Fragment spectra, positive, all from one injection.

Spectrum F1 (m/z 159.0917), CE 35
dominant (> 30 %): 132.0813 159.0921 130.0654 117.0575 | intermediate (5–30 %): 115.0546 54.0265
Likely formula C10H10N2 ([M+H]+, ion C10H11N2+). Confidence 0.99. Retention time: 4.9 min.
Peak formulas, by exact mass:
  115.0546 C9H7+ (CH4N2 lost)
  117.0575 C8H7N+•
  130.0654 C9H8N+ (CH3N lost)
  132.0813 C9H10N+ (HCN lost)
  159.0921 C10H11N2+ precursor

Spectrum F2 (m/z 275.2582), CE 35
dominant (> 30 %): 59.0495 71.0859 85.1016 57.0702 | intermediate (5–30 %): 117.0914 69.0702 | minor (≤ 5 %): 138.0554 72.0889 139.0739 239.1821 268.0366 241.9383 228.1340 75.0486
Likely formula C16H34O3 ([M+H]+, ion C16H35O3+). Confidence 0.99. Retention time: 4.9 min.
Possible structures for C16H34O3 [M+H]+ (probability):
  0.11 1-(1-decoxypropan-2-yloxy)propan-2-ol, CCCCCCCCCCOCC(C)OCC(C)O
  0.08 CC(C)CCCC(C)CCOCC(C)OCC(C)O (in silico)
  0.81 not listed
Peak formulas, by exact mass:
  57.0702 C4H9+
  59.0495 C3H7O+
  69.0702 C5H9+
  71.0859 C5H11+
  85.1016 C6H13+
  117.0914 C6H13O2+

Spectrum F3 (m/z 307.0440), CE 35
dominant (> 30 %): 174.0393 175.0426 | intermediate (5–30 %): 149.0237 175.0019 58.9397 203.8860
The ion is C10H12KN4O5+. This ion alone may not settle the call. Confidence 0.94. Retention time: 4.9 min.
Peak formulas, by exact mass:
  174.0393 C4H6N4O4+•
  175.0019 C5H4KN4O+

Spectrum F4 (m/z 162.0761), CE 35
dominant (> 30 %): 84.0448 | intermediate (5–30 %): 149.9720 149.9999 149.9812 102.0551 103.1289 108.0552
The ion is C6H12NO4+. Confidence 0.98. Retention time: 4.9 min.
Possible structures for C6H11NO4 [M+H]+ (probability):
  0.42 3-aminoadipic acid, NC(CCC(=O)O)CC(=O)O
  0.05 methyl glutamate, COC(=O)C(N)CCC(=O)O
  0.05 Glutamic acid gamma methyl ester, COC(=O)CCC(N)C(=O)O
  0.48 not listed
Peak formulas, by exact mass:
  84.0448 C4H6NO+ (C2H6O3 lost)
  102.0551 C4H8NO2+ (C2H4O2 lost)

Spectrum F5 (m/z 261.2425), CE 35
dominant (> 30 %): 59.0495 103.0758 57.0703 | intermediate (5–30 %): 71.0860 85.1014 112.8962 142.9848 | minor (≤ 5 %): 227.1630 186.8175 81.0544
Likely formula C15H32O3 ([M+H]+, ion C15H33O3+). Class: Organooxygen compounds. Confidence 0.97. Retention time: 4.9 min.
Possible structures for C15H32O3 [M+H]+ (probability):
  0.45 1-[2-(2-methoxyethoxy)ethoxy]decane, CCCCCCCCCCOCCOCCOC
  0.55 not listed
Peak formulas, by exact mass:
  57.0703 C4H9+
  59.0495 C3H7O+
  71.0860 C5H11+
  85.1014 C6H13+
  103.0758 C5H11O2+

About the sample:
Sample origin: Vibrio cholerae
Acquired on: Thermo Fusion Orbitrap
Sample metadata: method: hilic pos; material: bacterial cells; strain: N16961 background
Data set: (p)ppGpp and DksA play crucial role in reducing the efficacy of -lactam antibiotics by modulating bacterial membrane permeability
